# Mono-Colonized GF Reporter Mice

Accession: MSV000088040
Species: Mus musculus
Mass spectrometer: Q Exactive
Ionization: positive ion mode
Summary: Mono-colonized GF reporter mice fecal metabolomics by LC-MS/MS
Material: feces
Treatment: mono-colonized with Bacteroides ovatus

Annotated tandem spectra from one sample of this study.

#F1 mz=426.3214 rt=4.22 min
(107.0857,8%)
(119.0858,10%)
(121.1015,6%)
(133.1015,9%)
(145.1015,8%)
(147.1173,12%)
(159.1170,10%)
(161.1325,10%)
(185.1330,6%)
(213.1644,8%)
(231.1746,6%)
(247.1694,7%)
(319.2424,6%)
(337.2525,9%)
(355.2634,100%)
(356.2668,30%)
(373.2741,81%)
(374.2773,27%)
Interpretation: Neutral formula C24H40O5 ([M+NH4]+); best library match cholic acid, SMILES CC(CCC(=O)O)C1CCC2C3C(O)CC4CC(O)CCC4(C)C3CC(O)C12C. Class: Lipids and lipid-like molecules / Steroids and steroid derivatives.
Annotated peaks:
373.2741: C24H37O3+ (2 H2O + NH3 lost)
355.2634: C24H35O2+ (H9NO3 lost)
337.2525: C24H33O+ (H11NO4 lost)
213.1644: C16H21+
185.1330: C14H17+
161.1325: C12H17+
159.1170: C12H15+
147.1173: C11H15+
145.1015: C11H13+
133.1015: C10H13+
121.1015: C9H13+
119.0858: C9H11+
107.0857: C8H11+

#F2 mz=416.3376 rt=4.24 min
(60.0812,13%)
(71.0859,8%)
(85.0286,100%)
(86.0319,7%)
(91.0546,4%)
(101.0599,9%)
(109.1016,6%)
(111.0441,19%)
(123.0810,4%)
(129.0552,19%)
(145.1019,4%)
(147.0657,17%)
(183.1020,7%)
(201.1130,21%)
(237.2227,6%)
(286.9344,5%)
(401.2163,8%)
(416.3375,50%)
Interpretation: [M+H]+ of CAR 16:0;O, C23H45NO5 (rule-based lipid annotation).
Annotated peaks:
416.3375: C23H46NO5+ (precursor)
237.2227: C16H29O+ (C7H17NO4 lost)
201.1130: C10H17O4+
183.1020: C10H15O3+
147.0657: C6H11O4+
145.1019: C11H13+
129.0552: C6H9O3+
123.0810: C8H11O+
111.0441: C6H7O2+
109.1016: C8H13+
101.0599: C5H9O2+
91.0546: C7H7+
85.0286: C4H5O2+
71.0859: C5H11+
60.0812: C3H10N+

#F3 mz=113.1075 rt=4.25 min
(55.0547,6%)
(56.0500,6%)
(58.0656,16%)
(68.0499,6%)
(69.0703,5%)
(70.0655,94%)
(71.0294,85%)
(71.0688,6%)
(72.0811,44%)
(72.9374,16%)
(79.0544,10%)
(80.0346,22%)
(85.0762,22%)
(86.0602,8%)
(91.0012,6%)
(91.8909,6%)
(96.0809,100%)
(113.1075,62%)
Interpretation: Ion formula C6H13N2+; adduct and structure open. Confidence 1.00.
Annotated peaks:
113.1075: C6H13N2+ (precursor)
96.0809: C6H10N+ (NH3 lost)
85.0762: C4H9N2+ (C2H4 lost)
72.0811: C4H10N+ (C2H3N lost)
70.0655: C4H8N+ (C2H5N lost)
69.0703: C5H9+ (CH4N2 lost)
68.0499: C4H6N+ (C2H7N lost)
58.0656: C3H8N+ (C3H5N lost)
56.0500: C3H6N+ (C3H7N lost)
55.0547: C4H7+ (C2H6N2 lost)

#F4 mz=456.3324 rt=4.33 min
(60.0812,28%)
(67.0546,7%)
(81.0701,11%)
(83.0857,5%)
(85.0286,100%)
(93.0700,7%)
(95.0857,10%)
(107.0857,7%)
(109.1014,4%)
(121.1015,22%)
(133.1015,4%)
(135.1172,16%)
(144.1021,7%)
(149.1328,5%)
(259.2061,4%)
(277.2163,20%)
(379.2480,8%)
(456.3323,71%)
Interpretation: CAR 18:2;O2, C25H45NO6, [M+H]+; acylcarnitine by its class-specific fragments. Only the carbons, unsaturation and extra oxygens of the chain are known.
Annotated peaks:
456.3323: C25H46NO6+ (precursor)
379.2480: C22H35O5+ (C3H11NO lost)
277.2163: C18H29O2+ (C7H17NO4 lost)
149.1328: C11H17+
144.1021: C7H14NO2+
135.1172: C10H15+
133.1015: C10H13+
121.1015: C9H13+
109.1014: C8H13+
107.0857: C8H11+
95.0857: C7H11+
93.0700: C7H9+
85.0286: C4H5O2+
83.0857: C6H11+
81.0701: C6H9+
67.0546: C5H7+
60.0812: C3H10N+

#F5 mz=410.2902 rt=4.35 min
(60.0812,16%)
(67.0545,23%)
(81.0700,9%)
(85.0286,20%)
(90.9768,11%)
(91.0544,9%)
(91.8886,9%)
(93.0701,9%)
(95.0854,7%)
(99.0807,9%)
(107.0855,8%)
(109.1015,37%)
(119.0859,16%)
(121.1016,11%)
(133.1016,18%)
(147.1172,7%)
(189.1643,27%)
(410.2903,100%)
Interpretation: [M+H]+ of CAR 16:3;O, C23H39NO5 (rule-based lipid annotation). Only the carbons, unsaturation and extra oxygens of the chain are known.
Annotated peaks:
410.2903: C23H40NO5+ (precursor)
189.1643: C14H21+
147.1172: C11H15+
133.1016: C10H13+
121.1016: C9H13+
119.0859: C9H11+
109.1015: C8H13+
107.0855: C8H11+
99.0807: C6H11O+
95.0854: C7H11+
93.0701: C7H9+
91.0544: C7H7+
85.0286: C4H5O2+
81.0700: C6H9+
67.0545: C5H7+
60.0812: C3H10N+

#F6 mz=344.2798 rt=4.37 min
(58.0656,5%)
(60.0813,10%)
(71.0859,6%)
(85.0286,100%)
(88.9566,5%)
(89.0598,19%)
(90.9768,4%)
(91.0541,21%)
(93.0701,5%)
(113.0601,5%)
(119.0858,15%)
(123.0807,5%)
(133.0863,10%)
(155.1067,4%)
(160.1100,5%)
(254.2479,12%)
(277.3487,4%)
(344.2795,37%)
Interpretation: Ion formula C19H38NO4+; adduct and structure open. Class: Fatty Acyls. Confidence 1.00.
Annotated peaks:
344.2795: C19H38NO4+ (precursor)
254.2479: C16H32NO+ (C3H6O3 lost)
155.1067: C9H15O2+ (C10H23NO2 lost)
123.0807: C8H11O+
119.0858: C9H11+
113.0601: C6H9O2+
93.0701: C7H9+
91.0541: C7H7+
85.0286: C4H5O2+
71.0859: C5H11+
60.0813: C3H10N+
58.0656: C3H8N+

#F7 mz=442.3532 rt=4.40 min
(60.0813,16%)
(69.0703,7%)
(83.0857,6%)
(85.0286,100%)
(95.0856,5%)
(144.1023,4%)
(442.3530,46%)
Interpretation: Level 3: CAR 18:1;O | C25H47NO5 | [M+H]+. Only the carbons, unsaturation and extra oxygens of the chain are known.
Annotated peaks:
442.3530: C25H48NO5+ (precursor)
144.1023: C7H14NO2+
95.0856: C7H11+
85.0286: C4H5O2+
83.0857: C6H11+
69.0703: C5H9+
60.0813: C3H10N+

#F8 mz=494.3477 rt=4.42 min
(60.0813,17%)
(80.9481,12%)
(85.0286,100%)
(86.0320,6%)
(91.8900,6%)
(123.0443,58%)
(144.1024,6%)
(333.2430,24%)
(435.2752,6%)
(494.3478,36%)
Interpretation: Lipid: CAR 21:4;O2 (C28H47NO6, [M+H]+).
Annotated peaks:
494.3478: C28H48NO6+ (precursor)
435.2752: C25H39O6+ (C3H9N lost)
333.2430: C21H33O3+ (C7H15NO3 lost)
144.1024: C7H14NO2+
123.0443: C7H7O2+
85.0286: C4H5O2+
60.0813: C3H10N+

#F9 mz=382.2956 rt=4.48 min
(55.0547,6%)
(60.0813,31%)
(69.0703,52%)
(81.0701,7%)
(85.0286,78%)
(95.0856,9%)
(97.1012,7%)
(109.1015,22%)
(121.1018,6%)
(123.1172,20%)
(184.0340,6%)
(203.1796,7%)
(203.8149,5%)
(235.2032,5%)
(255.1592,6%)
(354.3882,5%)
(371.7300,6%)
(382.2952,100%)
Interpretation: Ion formula C22H40NO4+; adduct and structure open. Confidence 1.00.
Annotated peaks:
382.2952: C22H40NO4+ (precursor)
255.1592: C14H23O4+ (C8H17N lost)
203.1796: C15H23+ (C7H17NO4 lost)
123.1172: C9H15+
121.1018: C9H13+
109.1015: C8H13+
97.1012: C7H13+
95.0856: C7H11+
85.0286: C4H5O2+
81.0701: C6H9+
69.0703: C5H9+
60.0813: C3H10N+
55.0547: C4H7+

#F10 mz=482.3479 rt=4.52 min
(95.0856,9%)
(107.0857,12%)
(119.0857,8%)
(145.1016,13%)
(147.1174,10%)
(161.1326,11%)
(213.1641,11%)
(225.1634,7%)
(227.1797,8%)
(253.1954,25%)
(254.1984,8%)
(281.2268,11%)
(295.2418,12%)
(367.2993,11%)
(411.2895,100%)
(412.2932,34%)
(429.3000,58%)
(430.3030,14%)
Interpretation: C27H48NO6+; most likely C27H44O6 as [M+NH4]+. No structure assigned. Class: Steroids and steroid derivatives. Confidence 0.98.
Annotated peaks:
429.3000: C27H41O4+ (2 H2O + NH3 lost)
411.2895: C27H39O3+ (H9NO3 lost)
367.2993: C26H39O+ (CH9NO5 lost)
253.1954: C19H25+
227.1797: C17H23+
225.1634: C17H21+
213.1641: C16H21+
161.1326: C12H17+
147.1174: C11H15+
145.1016: C11H13+
119.0857: C9H11+
107.0857: C8H11+
95.0856: C7H11+

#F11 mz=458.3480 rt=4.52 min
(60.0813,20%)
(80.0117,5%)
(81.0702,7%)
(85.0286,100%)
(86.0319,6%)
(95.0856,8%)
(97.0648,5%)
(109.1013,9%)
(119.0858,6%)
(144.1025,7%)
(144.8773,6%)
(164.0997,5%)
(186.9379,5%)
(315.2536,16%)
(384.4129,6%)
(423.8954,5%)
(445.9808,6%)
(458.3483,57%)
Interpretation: Level 3: CAR 18:1;O2 | C25H47NO6 | [M+H]+. The places of the oxygens and of any double bond are not determined.
Annotated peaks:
458.3483: C25H48NO6+ (precursor)
315.2536: C18H35O4+ (C7H13NO2 lost)
144.1025: C7H14NO2+
119.0858: C9H11+
109.1013: C8H13+
97.0648: C6H9O+
95.0856: C7H11+
85.0286: C4H5O2+
81.0702: C6H9+
60.0813: C3H10N+

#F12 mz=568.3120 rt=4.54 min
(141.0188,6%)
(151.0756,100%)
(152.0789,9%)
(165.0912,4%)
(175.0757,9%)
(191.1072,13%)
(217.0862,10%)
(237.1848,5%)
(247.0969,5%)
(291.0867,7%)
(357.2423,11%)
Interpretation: C29H46NO10+; most likely C29H42O10 as [M+NH4]+. No structure assigned. Confidence 0.98.
Annotated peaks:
357.2423: C23H33O3+
291.0867: C15H15O6+
247.0969: C14H15O4+
237.1848: C15H25O2+
217.0862: C13H13O3+
191.1072: C12H15O2+
175.0757: C11H11O2+
165.0912: C10H13O2+
151.0756: C9H11O2+
141.0188: C6H5O4+

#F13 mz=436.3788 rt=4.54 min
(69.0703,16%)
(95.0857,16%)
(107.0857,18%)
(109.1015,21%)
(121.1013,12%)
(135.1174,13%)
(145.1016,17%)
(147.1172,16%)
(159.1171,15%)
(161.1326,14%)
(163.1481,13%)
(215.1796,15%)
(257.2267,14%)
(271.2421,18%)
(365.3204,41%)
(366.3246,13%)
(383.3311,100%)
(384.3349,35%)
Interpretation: Ion formula C27H50NO3+; adduct and structure open. Class: Steroids and steroid derivatives. Confidence 1.00.
Annotated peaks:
383.3311: C27H43O+ (2 H2O + NH3 lost)
365.3204: C27H41+ (H9NO3 lost)
215.1796: C16H23+
163.1481: C12H19+
161.1326: C12H17+
159.1171: C12H15+
147.1172: C11H15+
145.1016: C11H13+
135.1174: C10H15+
121.1013: C9H13+
109.1015: C8H13+
107.0857: C8H11+
95.0857: C7H11+
69.0703: C5H9+
Candidates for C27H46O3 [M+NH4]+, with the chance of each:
CC(C)=CCCC(C)C1CCC2C3C(O)CC4CC(O)CCC4(C)C3CC(O)C12C (16%)
not listed (84%)

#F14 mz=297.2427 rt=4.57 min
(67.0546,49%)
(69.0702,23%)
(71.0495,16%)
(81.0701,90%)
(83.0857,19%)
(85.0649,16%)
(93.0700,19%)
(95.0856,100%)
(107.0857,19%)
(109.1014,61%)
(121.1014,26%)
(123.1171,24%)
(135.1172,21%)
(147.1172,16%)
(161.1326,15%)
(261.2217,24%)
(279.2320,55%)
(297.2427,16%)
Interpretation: Ion formula C18H33O3+; adduct and structure open. Confidence 1.00.
Annotated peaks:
297.2427: C18H33O3+ (precursor)
279.2320: C18H31O2+ (H2O lost)
261.2217: C18H29O+ (2 H2O lost)
161.1326: C12H17+ (C6H16O3 lost)
147.1172: C11H15+ (C7H18O3 lost)
135.1172: C10H15+ (C8H18O3 lost)
123.1171: C9H15+ (C9H18O3 lost)
121.1014: C9H13+ (C9H20O3 lost)
109.1014: C8H13+ (C10H20O3 lost)
107.0857: C8H11+ (C10H22O3 lost)
95.0856: C7H11+
93.0700: C7H9+
85.0649: C5H9O+
83.0857: C6H11+
81.0701: C6H9+
71.0495: C4H7O+
69.0702: C5H9+
67.0546: C5H7+

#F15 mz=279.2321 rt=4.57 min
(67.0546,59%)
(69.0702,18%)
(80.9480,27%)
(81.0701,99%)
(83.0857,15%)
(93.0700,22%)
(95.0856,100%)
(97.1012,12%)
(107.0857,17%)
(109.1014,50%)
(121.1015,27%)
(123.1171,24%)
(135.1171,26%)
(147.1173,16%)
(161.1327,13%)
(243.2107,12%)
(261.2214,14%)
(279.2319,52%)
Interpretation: Ion formula C18H31O2+; adduct and structure open. Class: Fatty Acyls. May be an in-source fragment. Confidence 1.00.
Annotated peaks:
279.2319: C18H31O2+ (precursor)
261.2214: C18H29O+ (H2O lost)
243.2107: C18H27+ (2 H2O lost)
161.1327: C12H17+ (C6H14O2 lost)
147.1173: C11H15+ (C7H16O2 lost)
135.1171: C10H15+ (C8H16O2 lost)
123.1171: C9H15+ (C9H16O2 lost)
121.1015: C9H13+ (C9H18O2 lost)
109.1014: C8H13+ (C10H18O2 lost)
107.0857: C8H11+ (C10H20O2 lost)
97.1012: C7H13+ (C11H18O2 lost)
95.0856: C7H11+ (C11H20O2 lost)
93.0700: C7H9+ (C11H22O2 lost)
83.0857: C6H11+ (C12H20O2 lost)
81.0701: C6H9+ (C12H22O2 lost)
69.0702: C5H9+
67.0546: C5H7+

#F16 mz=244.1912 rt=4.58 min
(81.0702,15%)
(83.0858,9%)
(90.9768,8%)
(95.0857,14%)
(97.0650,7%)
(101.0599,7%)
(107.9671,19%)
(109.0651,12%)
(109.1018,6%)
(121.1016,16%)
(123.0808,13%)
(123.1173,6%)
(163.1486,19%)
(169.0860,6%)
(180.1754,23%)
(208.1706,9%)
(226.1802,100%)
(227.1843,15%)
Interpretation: C13H26NO3+; most likely C13H25NO3 as [M+H]+. No structure assigned. Confidence 0.82.
Annotated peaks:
226.1802: C13H24NO2+ (H2O lost)
208.1706: C13H22NO+ (2 H2O lost)
180.1754: C12H22N+ (CH2O2 + H2O lost)
163.1486: C12H19+ (CH7NO3 lost)
123.1173: C9H15+ (C4H11NO3 lost)
123.0808: C8H11O+ (C5H15NO2 lost)
121.1016: C9H13+ (C4H13NO3 lost)
109.1018: C8H13+ (C5H13NO3 lost)
109.0651: C7H9O+ (C6H17NO2 lost)
101.0599: C5H9O2+ (C8H17NO lost)
97.0650: C6H9O+ (C7H17NO2 lost)
95.0857: C7H11+ (C6H15NO3 lost)
83.0858: C6H11+ (C7H15NO3 lost)
81.0702: C6H9+ (C7H17NO3 lost)

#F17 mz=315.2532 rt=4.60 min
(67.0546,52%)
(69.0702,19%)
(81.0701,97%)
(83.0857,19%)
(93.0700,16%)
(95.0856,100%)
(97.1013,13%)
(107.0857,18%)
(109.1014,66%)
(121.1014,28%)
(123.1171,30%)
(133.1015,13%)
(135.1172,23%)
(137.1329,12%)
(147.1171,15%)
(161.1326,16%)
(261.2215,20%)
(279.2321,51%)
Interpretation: C18H35O4+; most likely C18H34O4 as [M+H]+. No structure assigned. Confidence 0.80.
Annotated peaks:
279.2321: C18H31O2+ (2 H2O lost)
261.2215: C18H29O+ (3 H2O lost)
161.1326: C12H17+ (C6H18O4 lost)
147.1171: C11H15+ (C7H20O4 lost)
137.1329: C10H17+ (C8H18O4 lost)
135.1172: C10H15+ (C8H20O4 lost)
133.1015: C10H13+ (C8H22O4 lost)
123.1171: C9H15+ (C9H20O4 lost)
121.1014: C9H13+ (C9H22O4 lost)
109.1014: C8H13+
107.0857: C8H11+
97.1013: C7H13+
95.0856: C7H11+
93.0700: C7H9+
83.0857: C6H11+
81.0701: C6H9+
69.0702: C5H9+
67.0546: C5H7+
Candidates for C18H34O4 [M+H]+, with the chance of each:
18-hydroxy-(9,10)-epoxy-octadecanoate, O=C(O)CCCCCCCC1OC1CCCCCCCCO (10%)
not listed (90%)

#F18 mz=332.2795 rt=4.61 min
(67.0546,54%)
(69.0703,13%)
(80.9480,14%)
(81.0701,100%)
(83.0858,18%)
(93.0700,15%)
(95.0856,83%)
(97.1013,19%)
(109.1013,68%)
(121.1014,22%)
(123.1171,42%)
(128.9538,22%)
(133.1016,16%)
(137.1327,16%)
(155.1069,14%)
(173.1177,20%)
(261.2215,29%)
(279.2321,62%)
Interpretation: C18H38NO4+; most likely C18H34O4 as [M+NH4]+. No structure assigned. Confidence 0.97.
Annotated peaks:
279.2321: C18H31O2+ (2 H2O + NH3 lost)
261.2215: C18H29O+ (H9NO3 lost)
173.1177: C9H17O3+ (C9H21NO lost)
155.1069: C9H15O2+ (C9H23NO2 lost)
137.1327: C10H17+ (C8H21NO4 lost)
133.1016: C10H13+ (C8H25NO4 lost)
123.1171: C9H15+
121.1014: C9H13+
109.1013: C8H13+
97.1013: C7H13+
95.0856: C7H11+
93.0700: C7H9+
83.0858: C6H11+
81.0701: C6H9+
69.0703: C5H9+
67.0546: C5H7+

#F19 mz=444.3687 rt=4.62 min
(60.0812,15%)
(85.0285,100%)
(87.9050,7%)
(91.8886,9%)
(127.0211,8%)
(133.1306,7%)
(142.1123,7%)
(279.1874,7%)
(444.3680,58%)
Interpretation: Level 3: CAR 18:0;O | C25H49NO5 | [M+H]+.
Annotated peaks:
444.3680: C25H50NO5+ (precursor)
85.0285: C4H5O2+
60.0812: C3H10N+

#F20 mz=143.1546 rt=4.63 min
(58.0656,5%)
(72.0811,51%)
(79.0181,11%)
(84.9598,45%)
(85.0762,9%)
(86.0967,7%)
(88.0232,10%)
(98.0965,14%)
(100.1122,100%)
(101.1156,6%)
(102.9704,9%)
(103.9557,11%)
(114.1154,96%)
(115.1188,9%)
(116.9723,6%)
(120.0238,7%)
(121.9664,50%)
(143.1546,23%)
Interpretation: Ion formula C8H19N2+; adduct and structure open. Confidence 0.90.
Annotated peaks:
143.1546: C8H19N2+ (precursor)
100.1122: C6H14N+ (C2H5N lost)
98.0965: C6H12N+ (C2H7N lost)
86.0967: C5H12N+ (C3H7N lost)
85.0762: C4H9N2+ (C4H10 lost)
72.0811: C4H10N+ (C4H9N lost)
58.0656: C3H8N+ (C5H11N lost)
